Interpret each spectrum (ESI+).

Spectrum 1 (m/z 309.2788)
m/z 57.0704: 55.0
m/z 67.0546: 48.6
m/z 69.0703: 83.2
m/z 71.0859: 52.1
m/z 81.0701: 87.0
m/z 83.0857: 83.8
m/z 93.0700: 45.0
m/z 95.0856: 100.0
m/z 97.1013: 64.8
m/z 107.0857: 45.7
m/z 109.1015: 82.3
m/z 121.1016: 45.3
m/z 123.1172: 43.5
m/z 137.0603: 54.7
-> The ion is C20H37O2+. Class: Fatty Acyls. Confidence 1.00. It comes off at 323 s.
Peak assignments: 57.0704 = C4H9+; 67.0546 = C5H7+; 69.0703 = C5H9+; 71.0859 = C5H11+; 81.0701 = C6H9+; 83.0857 = C6H11+; 93.0700 = C7H9+; 95.0856 = C7H11+; 97.1013 = C7H13+; 107.0857 = C8H11+; 109.1015 = C8H13+; 121.1016 = C9H13+; 123.1172 = C9H15+

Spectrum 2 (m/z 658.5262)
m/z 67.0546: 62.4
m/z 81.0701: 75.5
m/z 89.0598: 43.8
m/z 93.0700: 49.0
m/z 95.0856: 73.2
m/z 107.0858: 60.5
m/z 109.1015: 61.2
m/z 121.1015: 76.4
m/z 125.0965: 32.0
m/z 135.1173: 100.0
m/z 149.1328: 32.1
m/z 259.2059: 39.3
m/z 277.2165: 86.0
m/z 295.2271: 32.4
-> C37H72NO8+; most likely C37H68O8 as [M+NH4]+. No structure assigned. Confidence 0.94. It comes off at 332 s.
Peak assignments: 67.0546 = C5H7+; 81.0701 = C6H9+; 93.0700 = C7H9+; 95.0856 = C7H11+; 107.0858 = C8H11+; 109.1015 = C8H13+; 121.1015 = C9H13+; 125.0965 = C8H13O+; 135.1173 = C10H15+; 149.1328 = C11H17+; 259.2059 = C18H27O+; 277.2165 = C18H29O2+; 295.2271 = C18H31O3+

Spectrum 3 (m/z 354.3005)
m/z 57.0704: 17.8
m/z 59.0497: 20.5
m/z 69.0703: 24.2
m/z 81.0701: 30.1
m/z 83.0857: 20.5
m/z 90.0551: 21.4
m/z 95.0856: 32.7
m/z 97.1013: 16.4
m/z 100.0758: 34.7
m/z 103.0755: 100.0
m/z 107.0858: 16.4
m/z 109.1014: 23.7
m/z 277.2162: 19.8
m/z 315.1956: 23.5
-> The ion is C21H40NO3+. Confidence 1.00. It comes off at 335 s.
Peak assignments: 57.0704 = C4H9+; 59.0497 = C3H7O+; 69.0703 = C5H9+; 81.0701 = C6H9+; 83.0857 = C6H11+; 95.0856 = C7H11+; 97.1013 = C7H13+; 103.0755 = C5H11O2+; 107.0858 = C8H11+; 109.1014 = C8H13+; 277.2162 = C18H29O2+ (loss of C3H11NO)

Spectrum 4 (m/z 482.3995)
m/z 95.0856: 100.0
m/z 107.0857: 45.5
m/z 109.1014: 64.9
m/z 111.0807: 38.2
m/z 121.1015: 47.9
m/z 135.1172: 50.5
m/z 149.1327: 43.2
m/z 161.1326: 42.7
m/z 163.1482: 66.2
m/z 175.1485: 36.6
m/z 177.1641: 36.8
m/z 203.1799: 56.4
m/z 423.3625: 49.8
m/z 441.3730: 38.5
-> Ion formula probably C32H52NO2+. This ion alone may not settle the call. Confidence 0.68. It comes off at 330 s.
Peak assignments: 95.0856 = C7H11+; 107.0857 = C8H11+; 109.1014 = C8H13+; 111.0807 = C7H11O+; 121.1015 = C9H13+; 135.1172 = C10H15+; 149.1327 = C11H17+; 161.1326 = C12H17+; 163.1482 = C12H19+; 175.1485 = C13H19+; 177.1641 = C13H21+; 203.1799 = C15H23+; 423.3625 = C30H47O+ (loss of C2H5NO); 441.3730 = C30H49O2+ (loss of C2H3N)

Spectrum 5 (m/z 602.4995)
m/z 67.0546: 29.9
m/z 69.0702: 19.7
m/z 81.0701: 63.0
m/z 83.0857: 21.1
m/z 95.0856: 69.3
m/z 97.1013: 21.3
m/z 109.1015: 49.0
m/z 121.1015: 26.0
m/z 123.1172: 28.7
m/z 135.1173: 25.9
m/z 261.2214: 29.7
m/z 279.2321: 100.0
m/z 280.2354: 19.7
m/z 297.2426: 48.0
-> The ion is C34H68NO7+. Confidence 0.94. It comes off at 327 s.
Peak assignments: 67.0546 = C5H7+; 69.0702 = C5H9+; 81.0701 = C6H9+; 83.0857 = C6H11+; 95.0856 = C7H11+; 97.1013 = C7H13+; 109.1015 = C8H13+; 121.1015 = C9H13+; 123.1172 = C9H15+; 135.1173 = C10H15+; 261.2214 = C18H29O+; 279.2321 = C18H31O2+; 297.2426 = C18H33O3+

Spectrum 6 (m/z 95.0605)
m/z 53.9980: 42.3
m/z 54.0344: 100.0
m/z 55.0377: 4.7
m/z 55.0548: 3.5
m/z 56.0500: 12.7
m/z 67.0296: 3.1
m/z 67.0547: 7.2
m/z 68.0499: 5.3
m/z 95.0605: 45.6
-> The ion is C5H7N2+. May be an in-source fragment. Confidence 1.00. It comes off at 335 s.
Peak assignments: 54.0344 = C3H4N+ (loss of C2H3N); 56.0500 = C3H6N+ (loss of C2HN); 68.0499 = C4H6N+ (loss of HCN); 95.0605 = C5H7N2+ (precursor)

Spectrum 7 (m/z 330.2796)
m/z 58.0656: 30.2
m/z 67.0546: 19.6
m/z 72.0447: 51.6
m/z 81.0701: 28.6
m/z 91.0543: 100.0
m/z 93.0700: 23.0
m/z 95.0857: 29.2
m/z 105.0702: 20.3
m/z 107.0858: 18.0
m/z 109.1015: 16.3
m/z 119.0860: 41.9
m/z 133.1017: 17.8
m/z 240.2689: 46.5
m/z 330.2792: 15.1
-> The ion is C22H36NO+. Confidence 0.99. It comes off at 336 s.
Peak assignments: 58.0656 = C3H8N+; 67.0546 = C5H7+; 72.0447 = C3H6NO+; 81.0701 = C6H9+; 91.0543 = C7H7+; 93.0700 = C7H9+; 95.0857 = C7H11+; 105.0702 = C8H9+; 107.0858 = C8H11+; 109.1015 = C8H13+; 119.0860 = C9H11+; 133.1017 = C10H13+; 330.2792 = C22H36NO+ (precursor)

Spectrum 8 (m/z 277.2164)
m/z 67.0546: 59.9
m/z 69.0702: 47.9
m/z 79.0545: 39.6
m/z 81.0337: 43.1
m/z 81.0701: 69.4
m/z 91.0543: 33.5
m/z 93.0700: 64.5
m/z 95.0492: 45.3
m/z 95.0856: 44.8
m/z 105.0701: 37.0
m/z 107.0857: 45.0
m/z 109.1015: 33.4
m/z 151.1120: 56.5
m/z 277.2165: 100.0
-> The ion is C18H29O2+. Confidence 1.00. It comes off at 333 s.
Peak assignments: 67.0546 = C5H7+; 69.0702 = C5H9+; 79.0545 = C6H7+; 81.0337 = C5H5O+; 81.0701 = C6H9+; 91.0543 = C7H7+; 93.0700 = C7H9+; 95.0492 = C6H7O+; 95.0856 = C7H11+; 105.0701 = C8H9+; 107.0857 = C8H11+; 109.1015 = C8H13+; 151.1120 = C10H15O+; 277.2165 = C18H29O2+ (precursor)

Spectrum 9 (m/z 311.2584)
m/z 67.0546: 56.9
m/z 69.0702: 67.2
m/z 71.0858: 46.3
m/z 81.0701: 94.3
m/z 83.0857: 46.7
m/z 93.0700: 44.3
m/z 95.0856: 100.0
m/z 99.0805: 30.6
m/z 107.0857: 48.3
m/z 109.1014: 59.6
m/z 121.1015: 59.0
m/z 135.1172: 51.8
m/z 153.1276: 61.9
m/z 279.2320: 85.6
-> The ion is C19H35O3+. Class: Fatty Acyls. Confidence 1.00. It comes off at 338 s.
Peak assignments: 67.0546 = C5H7+; 69.0702 = C5H9+; 71.0858 = C5H11+; 81.0701 = C6H9+; 83.0857 = C6H11+; 93.0700 = C7H9+; 95.0856 = C7H11+; 99.0805 = C6H11O+; 107.0857 = C8H11+; 109.1014 = C8H13+; 121.1015 = C9H13+; 135.1172 = C10H15+; 153.1276 = C10H17O+; 279.2320 = C18H31O2+ (loss of CH4O)

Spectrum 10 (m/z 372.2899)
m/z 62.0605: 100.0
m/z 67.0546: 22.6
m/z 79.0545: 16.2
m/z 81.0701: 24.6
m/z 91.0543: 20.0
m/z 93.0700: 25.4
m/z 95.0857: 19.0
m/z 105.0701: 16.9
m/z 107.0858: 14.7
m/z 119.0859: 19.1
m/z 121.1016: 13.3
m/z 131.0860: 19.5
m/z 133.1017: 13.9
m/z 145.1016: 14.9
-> Level 3: NAE 22:6 | C24H37NO2 | [M+H]+. Double-bond position and branching are not determined. It comes off at 324 s.
Peak assignments: 62.0605 = C2H8NO+; 67.0546 = C5H7+; 79.0545 = C6H7+; 81.0701 = C6H9+; 91.0543 = C7H7+; 93.0700 = C7H9+; 95.0857 = C7H11+; 105.0701 = C8H9+; 107.0858 = C8H11+; 119.0859 = C9H11+; 121.1016 = C9H13+; 131.0860 = C10H11+; 133.1017 = C10H13+; 145.1016 = C11H13+

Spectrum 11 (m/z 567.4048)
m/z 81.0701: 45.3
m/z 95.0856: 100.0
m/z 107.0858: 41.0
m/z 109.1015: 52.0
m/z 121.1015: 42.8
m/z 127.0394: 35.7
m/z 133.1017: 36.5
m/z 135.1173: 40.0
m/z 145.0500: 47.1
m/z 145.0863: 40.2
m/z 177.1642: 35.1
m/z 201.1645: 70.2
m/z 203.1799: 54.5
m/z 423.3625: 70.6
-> The ion is C36H55O5+. Class: Prenol lipids. Confidence 0.97. It comes off at 337 s.
Peak assignments: 81.0701 = C6H9+; 95.0856 = C7H11+; 107.0858 = C8H11+; 109.1015 = C8H13+; 121.1015 = C9H13+; 127.0394 = C6H7O3+; 133.1017 = C10H13+; 135.1173 = C10H15+; 145.0500 = C6H9O4+; 145.0863 = C7H13O3+; 177.1642 = C13H21+; 201.1645 = C15H21+; 203.1799 = C15H23+; 423.3625 = C30H47O+

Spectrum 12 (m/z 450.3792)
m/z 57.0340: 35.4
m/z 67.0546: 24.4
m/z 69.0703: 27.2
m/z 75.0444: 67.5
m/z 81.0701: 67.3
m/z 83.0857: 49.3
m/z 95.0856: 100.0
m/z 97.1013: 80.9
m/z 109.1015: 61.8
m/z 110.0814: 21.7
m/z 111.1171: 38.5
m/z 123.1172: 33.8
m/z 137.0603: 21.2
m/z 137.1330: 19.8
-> C24H52NO6+; most likely C24H48O6 as [M+NH4]+. No structure assigned. Class: Fatty Acyls. Confidence 0.96. It comes off at 327 s.
Peak assignments: 57.0340 = C3H5O+; 67.0546 = C5H7+; 69.0703 = C5H9+; 75.0444 = C3H7O2+; 81.0701 = C6H9+; 83.0857 = C6H11+; 95.0856 = C7H11+; 97.1013 = C7H13+; 109.1015 = C8H13+; 111.1171 = C8H15+; 123.1172 = C9H15+; 137.0603 = C8H9O2+; 137.1330 = C10H17+

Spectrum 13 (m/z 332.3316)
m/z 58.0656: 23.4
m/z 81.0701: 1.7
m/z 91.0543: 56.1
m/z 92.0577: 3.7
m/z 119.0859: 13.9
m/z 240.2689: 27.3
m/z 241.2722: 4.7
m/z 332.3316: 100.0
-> [M]+ of C23H42N: Benzyl-dimethyl-tetradecylammonium, CCCCCCCCCCCCCC[N+](C)(C)Cc1ccccc1, or an isomer much like it. Class: Benzene and substituted derivatives. Confidence 0.95. It comes off at 329 s.
Peak assignments: 58.0656 = C3H8N+; 91.0543 = C7H7+; 119.0859 = C9H11+; 240.2689 = C16H34N+ (loss of C7H8); 332.3316 = C23H42N+ (precursor)
Ranked candidates for C23H42N [M]+: Benzyl-dimethyl-tetradecylammonium, CCCCCCCCCCCCCC[N+](C)(C)Cc1ccccc1, p=95%; not listed, p=5%

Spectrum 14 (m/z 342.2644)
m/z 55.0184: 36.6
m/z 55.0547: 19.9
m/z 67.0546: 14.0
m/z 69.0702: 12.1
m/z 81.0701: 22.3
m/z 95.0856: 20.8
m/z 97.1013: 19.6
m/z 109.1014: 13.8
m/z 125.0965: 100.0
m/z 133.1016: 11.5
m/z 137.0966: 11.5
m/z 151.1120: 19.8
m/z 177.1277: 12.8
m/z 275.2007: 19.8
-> The ion is C19H36NO4+. Confidence 1.00. It comes off at 326 s.
Peak assignments: 55.0184 = C3H3O+; 55.0547 = C4H7+; 67.0546 = C5H7+; 69.0702 = C5H9+; 81.0701 = C6H9+; 95.0856 = C7H11+; 97.1013 = C7H13+; 109.1014 = C8H13+; 125.0965 = C8H13O+; 133.1016 = C10H13+; 137.0966 = C9H13O+; 151.1120 = C10H15O+; 177.1277 = C12H17O+; 275.2007 = C18H27O2+ (loss of CH9NO2)

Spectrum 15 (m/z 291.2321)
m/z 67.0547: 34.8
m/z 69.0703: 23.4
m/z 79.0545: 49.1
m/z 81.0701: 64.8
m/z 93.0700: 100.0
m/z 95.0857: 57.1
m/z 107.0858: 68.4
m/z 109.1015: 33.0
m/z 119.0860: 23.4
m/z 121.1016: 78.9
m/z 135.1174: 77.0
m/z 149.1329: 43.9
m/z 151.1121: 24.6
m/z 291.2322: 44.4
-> The ion is C19H31O2+. Class: Fatty Acyls. Confidence 1.00. It comes off at 323 s.
Peak assignments: 67.0547 = C5H7+; 69.0703 = C5H9+; 79.0545 = C6H7+; 81.0701 = C6H9+; 93.0700 = C7H9+; 95.0857 = C7H11+; 107.0858 = C8H11+; 109.1015 = C8H13+; 119.0860 = C9H11+; 121.1016 = C9H13+; 135.1174 = C10H15+; 149.1329 = C11H17+; 151.1121 = C10H15O+; 291.2322 = C19H31O2+ (precursor)

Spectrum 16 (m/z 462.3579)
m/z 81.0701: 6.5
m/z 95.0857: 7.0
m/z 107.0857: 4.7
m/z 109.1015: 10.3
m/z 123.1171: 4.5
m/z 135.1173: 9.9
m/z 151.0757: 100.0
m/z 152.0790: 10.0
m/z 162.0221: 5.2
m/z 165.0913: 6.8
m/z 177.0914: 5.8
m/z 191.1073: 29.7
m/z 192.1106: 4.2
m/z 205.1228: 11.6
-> C28H48NO4+; most likely C28H44O4 as [M+NH4]+. No structure assigned. Class: Prenol lipids. Confidence 0.99. It comes off at 323 s.
Peak assignments: 81.0701 = C6H9+; 95.0857 = C7H11+; 107.0857 = C8H11+; 109.1015 = C8H13+; 123.1171 = C9H15+; 135.1173 = C10H15+; 151.0757 = C9H11O2+; 165.0913 = C10H13O2+; 177.0914 = C11H13O2+; 191.1073 = C12H15O2+; 205.1228 = C13H17O2+

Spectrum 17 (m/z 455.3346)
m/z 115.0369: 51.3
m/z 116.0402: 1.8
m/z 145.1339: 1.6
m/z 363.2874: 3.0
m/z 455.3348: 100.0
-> C24H48NaO6+; most likely C24H48O6 as [M+Na]+. No structure assigned. Confidence 0.98. It comes off at 326 s.
Peak assignments: 115.0369 = C3H8NaO3+; 363.2874 = C21H40NaO3+ (loss of C3H8O3); 455.3348 = C24H48NaO6+ (precursor)

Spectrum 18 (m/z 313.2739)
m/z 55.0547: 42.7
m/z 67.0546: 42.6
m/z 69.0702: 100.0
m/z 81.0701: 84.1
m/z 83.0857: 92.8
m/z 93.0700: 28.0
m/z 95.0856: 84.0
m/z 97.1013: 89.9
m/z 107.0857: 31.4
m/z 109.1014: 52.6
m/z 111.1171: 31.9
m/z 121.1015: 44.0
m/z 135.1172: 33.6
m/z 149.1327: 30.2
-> The ion is C19H37O3+. Class: Fatty Acyls. Confidence 1.00. It comes off at 332 s.
Peak assignments: 55.0547 = C4H7+; 67.0546 = C5H7+; 69.0702 = C5H9+; 81.0701 = C6H9+; 83.0857 = C6H11+; 93.0700 = C7H9+; 95.0856 = C7H11+; 97.1013 = C7H13+; 107.0857 = C8H11+; 109.1014 = C8H13+; 111.1171 = C8H15+; 121.1015 = C9H13+; 135.1172 = C10H15+; 149.1327 = C11H17+

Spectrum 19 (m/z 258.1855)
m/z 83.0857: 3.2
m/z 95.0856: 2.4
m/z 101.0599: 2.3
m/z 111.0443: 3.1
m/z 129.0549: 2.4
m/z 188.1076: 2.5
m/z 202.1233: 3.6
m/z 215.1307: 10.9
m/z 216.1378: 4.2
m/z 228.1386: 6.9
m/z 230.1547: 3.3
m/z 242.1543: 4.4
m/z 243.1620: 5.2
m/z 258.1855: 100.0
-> The ion is C17H24NO+. Confidence 0.99. It comes off at 324 s.
Peak assignments: 83.0857 = C6H11+; 95.0856 = C7H11+; 188.1076 = C12H14NO+ (loss of C5H10); 202.1233 = C13H16NO+ (loss of C4H8); 215.1307 = C14H17NO+•; 228.1386 = C15H18NO+ (loss of C2H6); 230.1547 = C15H20NO+ (loss of C2H4); 242.1543 = C16H20NO+ (loss of CH4); 243.1620 = C16H21NO+•; 258.1855 = C17H24NO+ (precursor)

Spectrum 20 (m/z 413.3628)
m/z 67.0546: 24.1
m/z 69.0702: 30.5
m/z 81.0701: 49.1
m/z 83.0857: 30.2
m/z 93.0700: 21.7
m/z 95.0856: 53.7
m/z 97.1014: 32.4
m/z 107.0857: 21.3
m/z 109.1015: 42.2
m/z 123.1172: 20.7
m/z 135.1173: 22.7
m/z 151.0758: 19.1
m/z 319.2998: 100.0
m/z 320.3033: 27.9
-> C25H49O4+; most likely C25H48O4 as [M+H]+. No structure assigned. Confidence 0.92. It comes off at 339 s.
Peak assignments: 67.0546 = C5H7+; 69.0702 = C5H9+; 81.0701 = C6H9+; 83.0857 = C6H11+; 93.0700 = C7H9+; 95.0856 = C7H11+; 97.1014 = C7H13+; 107.0857 = C8H11+; 109.1015 = C8H13+; 123.1172 = C9H15+; 135.1173 = C10H15+; 151.0758 = C9H11O2+; 319.2998 = C22H39O+ (loss of C3H10O3)

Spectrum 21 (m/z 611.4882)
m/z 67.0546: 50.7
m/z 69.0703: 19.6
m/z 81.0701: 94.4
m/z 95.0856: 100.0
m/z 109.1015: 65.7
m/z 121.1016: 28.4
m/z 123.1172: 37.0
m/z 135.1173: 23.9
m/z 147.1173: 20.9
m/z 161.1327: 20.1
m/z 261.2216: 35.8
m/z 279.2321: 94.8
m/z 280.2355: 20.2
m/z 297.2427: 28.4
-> Ion formula probably C36H67O7+. Confidence 0.77. It comes off at 332 s.
Peak assignments: 67.0546 = C5H7+; 69.0703 = C5H9+; 81.0701 = C6H9+; 95.0856 = C7H11+; 109.1015 = C8H13+; 121.1016 = C9H13+; 123.1172 = C9H15+; 135.1173 = C10H15+; 147.1173 = C11H15+; 161.1327 = C12H17+; 261.2216 = C18H29O+; 279.2321 = C18H31O2+; 297.2427 = C18H33O3+
Ranked candidates for C36H68O8 [M+H-H2O]+: CCCCCC=CCC(O)C(O)CCCCCCCC(=O)OC(CCCCCCCC(=O)O)C(O)CCCCCCCCO (in silico), p=7%; CCCCCC=CCC(O)C(O)CCCCCCCC(=O)OC(CCCCCCCC(=O)O)C(O)CC(O)CCCCCC (in silico), p=6%; not listed, p=87%

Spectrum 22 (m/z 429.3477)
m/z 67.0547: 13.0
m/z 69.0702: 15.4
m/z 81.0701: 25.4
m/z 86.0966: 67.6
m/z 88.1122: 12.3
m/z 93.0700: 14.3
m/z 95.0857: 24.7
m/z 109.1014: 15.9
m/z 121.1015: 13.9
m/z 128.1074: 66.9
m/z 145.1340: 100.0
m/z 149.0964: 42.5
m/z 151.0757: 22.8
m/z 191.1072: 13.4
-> Formula C27H44N2O2 ([M+H]+), rings plus double bonds: 7. No structure assigned. It comes off at 320 s.
Peak assignments: 67.0547 = C5H7+; 69.0702 = C5H9+; 81.0701 = C6H9+; 86.0966 = C5H12N+; 88.1122 = C5H14N+; 93.0700 = C7H9+; 95.0857 = C7H11+; 109.1014 = C8H13+; 121.1015 = C9H13+; 128.1074 = C7H14NO+; 145.1340 = C7H17N2O+; 149.0964 = C10H13O+; 151.0757 = C9H11O2+; 191.1072 = C12H15O2+

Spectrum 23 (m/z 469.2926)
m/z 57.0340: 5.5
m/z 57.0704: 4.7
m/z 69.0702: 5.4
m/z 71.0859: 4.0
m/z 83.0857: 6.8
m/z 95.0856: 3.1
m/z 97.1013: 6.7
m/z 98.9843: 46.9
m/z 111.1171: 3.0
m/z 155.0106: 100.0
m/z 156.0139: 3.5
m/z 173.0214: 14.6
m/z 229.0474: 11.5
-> Lipid LPG O-16:1 (C22H45O8P, [M+H]+); chains and positions are not fixed. Confidence 0.93. It comes off at 324 s.
Peak assignments: 57.0340 = C3H5O+; 57.0704 = C4H9+; 69.0702 = C5H9+; 83.0857 = C6H11+; 97.1013 = C7H13+; 98.9843 = H4O4P+; 155.0106 = C3H8O5P+; 173.0214 = C3H10O6P+; 229.0474 = C6H14O7P+

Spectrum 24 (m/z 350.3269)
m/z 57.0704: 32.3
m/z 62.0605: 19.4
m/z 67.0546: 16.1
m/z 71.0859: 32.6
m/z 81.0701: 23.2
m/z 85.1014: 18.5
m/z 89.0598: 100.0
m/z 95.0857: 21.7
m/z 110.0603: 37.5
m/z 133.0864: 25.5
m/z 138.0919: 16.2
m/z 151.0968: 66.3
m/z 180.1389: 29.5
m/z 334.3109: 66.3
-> C19H44NO4+; most likely C19H40O4 as [M+NH4]+. No structure assigned. Class: Organooxygen compounds. Confidence 0.94. It comes off at 338 s.
Peak assignments: 57.0704 = C4H9+; 67.0546 = C5H7+; 71.0859 = C5H11+; 81.0701 = C6H9+; 85.1014 = C6H13+; 95.0857 = C7H11+; 151.0968 = C6H15O4+
Ranked candidates for C19H40O4 [M+NH4]+: 2-[2-(2-tridecoxyethoxy)ethoxy]ethanol, CCCCCCCCCCCCCOCCOCCOCCO, p=44%; not listed, p=56%

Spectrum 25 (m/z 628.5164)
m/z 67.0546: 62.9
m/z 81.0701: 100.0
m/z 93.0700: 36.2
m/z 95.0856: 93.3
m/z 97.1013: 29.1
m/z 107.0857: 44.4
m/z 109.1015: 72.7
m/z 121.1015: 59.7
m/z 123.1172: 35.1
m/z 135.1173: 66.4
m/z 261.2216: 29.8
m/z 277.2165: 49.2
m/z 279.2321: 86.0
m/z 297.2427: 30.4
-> C36H70NO7+; most likely C36H66O7 as [M+NH4]+. No structure assigned. Confidence 0.93. It comes off at 334 s.
Peak assignments: 67.0546 = C5H7+; 81.0701 = C6H9+; 93.0700 = C7H9+; 95.0856 = C7H11+; 97.1013 = C7H13+; 107.0857 = C8H11+; 109.1015 = C8H13+; 121.1015 = C9H13+; 123.1172 = C9H15+; 135.1173 = C10H15+; 261.2216 = C18H29O+; 277.2165 = C18H29O2+; 279.2321 = C18H31O2+; 297.2427 = C18H33O3+

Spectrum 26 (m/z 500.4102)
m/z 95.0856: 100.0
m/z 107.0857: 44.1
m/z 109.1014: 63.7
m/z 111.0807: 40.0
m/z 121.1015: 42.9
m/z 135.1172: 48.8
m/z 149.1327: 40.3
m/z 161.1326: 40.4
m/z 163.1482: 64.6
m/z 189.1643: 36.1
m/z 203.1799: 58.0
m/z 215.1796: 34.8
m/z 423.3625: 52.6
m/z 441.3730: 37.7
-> Ion formula probably C32H54NO3+. Confidence 0.76. It comes off at 329 s.
Peak assignments: 95.0856 = C7H11+; 107.0857 = C8H11+; 109.1014 = C8H13+; 111.0807 = C7H11O+; 121.1015 = C9H13+; 135.1172 = C10H15+; 149.1327 = C11H17+; 161.1326 = C12H17+; 163.1482 = C12H19+; 189.1643 = C14H21+; 203.1799 = C15H23+; 215.1796 = C16H23+; 423.3625 = C30H47O+ (loss of C2H7NO2); 441.3730 = C30H49O2+ (loss of C2H5NO)

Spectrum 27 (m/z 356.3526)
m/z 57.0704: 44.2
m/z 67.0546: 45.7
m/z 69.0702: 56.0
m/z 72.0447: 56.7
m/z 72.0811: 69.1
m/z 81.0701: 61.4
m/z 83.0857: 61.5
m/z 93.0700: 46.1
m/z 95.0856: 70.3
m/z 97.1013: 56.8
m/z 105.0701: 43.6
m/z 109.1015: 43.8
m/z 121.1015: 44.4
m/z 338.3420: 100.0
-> The ion is C22H46NO2+. Confidence 0.94. It comes off at 338 s.
Peak assignments: 57.0704 = C4H9+; 67.0546 = C5H7+; 69.0702 = C5H9+; 72.0447 = C3H6NO+; 72.0811 = C4H10N+; 81.0701 = C6H9+; 83.0857 = C6H11+; 93.0700 = C7H9+; 95.0856 = C7H11+; 97.1013 = C7H13+; 105.0701 = C8H9+; 109.1015 = C8H13+; 121.1015 = C9H13+; 338.3420 = C22H44NO+ (loss of H2O)

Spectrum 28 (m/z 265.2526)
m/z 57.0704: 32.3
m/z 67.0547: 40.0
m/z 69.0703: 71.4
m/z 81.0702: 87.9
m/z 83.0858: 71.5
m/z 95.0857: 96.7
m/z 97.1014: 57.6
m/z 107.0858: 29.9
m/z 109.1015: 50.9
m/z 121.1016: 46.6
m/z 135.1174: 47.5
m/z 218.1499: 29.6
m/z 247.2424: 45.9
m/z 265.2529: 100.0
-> The ion is C18H33O+. Class: Fatty Acyls. Confidence 1.00. It comes off at 325 s.
Peak assignments: 57.0704 = C4H9+; 67.0547 = C5H7+; 69.0703 = C5H9+; 81.0702 = C6H9+; 83.0858 = C6H11+; 95.0857 = C7H11+; 97.1014 = C7H13+; 107.0858 = C8H11+; 109.1015 = C8H13+; 121.1016 = C9H13+; 135.1174 = C10H15+; 247.2424 = C18H31+ (loss of H2O); 265.2529 = C18H33O+ (precursor)

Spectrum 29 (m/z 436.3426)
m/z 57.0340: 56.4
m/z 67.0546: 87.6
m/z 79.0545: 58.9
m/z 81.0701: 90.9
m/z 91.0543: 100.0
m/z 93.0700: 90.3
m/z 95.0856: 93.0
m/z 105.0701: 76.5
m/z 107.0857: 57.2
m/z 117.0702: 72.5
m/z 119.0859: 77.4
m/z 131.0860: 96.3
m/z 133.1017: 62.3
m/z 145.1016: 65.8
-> The ion is C26H46NO4+. Confidence 0.99. It comes off at 330 s.
Peak assignments: 57.0340 = C3H5O+; 67.0546 = C5H7+; 79.0545 = C6H7+; 81.0701 = C6H9+; 91.0543 = C7H7+; 93.0700 = C7H9+; 95.0856 = C7H11+; 105.0701 = C8H9+; 107.0857 = C8H11+; 117.0702 = C9H9+; 119.0859 = C9H11+; 131.0860 = C10H11+; 133.1017 = C10H13+; 145.1016 = C11H13+

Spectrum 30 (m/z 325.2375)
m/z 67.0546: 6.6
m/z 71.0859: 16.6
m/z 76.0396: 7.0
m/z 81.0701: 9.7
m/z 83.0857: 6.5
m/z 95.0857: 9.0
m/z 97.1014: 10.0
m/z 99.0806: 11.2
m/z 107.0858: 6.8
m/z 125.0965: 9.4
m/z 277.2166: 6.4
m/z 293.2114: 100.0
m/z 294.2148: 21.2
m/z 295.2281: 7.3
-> The ion is C19H33O4+. Class: Fatty Acyls. Confidence 1.00. It comes off at 321 s.
Peak assignments: 67.0546 = C5H7+; 71.0859 = C5H11+; 81.0701 = C6H9+; 83.0857 = C6H11+; 95.0857 = C7H11+; 97.1014 = C7H13+; 99.0806 = C6H11O+; 107.0858 = C8H11+; 125.0965 = C8H13O+; 277.2166 = C18H29O2+ (loss of CH4O2); 293.2114 = C18H29O3+ (loss of CH4O); 295.2281 = C18H31O3+ (loss of CH2O)

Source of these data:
Organism: Mus musculus
MS platform: Q-Exactive
Preparation in this study: Fecal extracts analysed on Vanquish UHPLC with Q Exactive MS, Kinetex C18 column (50x2 mm, 1.7 um); features detected with MZmine 4.2 and feature-based molecular networking.
Study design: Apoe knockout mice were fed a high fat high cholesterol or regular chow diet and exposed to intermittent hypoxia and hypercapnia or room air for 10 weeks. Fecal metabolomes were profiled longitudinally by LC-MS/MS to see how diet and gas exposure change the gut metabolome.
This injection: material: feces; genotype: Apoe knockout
Study: ApoEKO IHC mousegut
Accession: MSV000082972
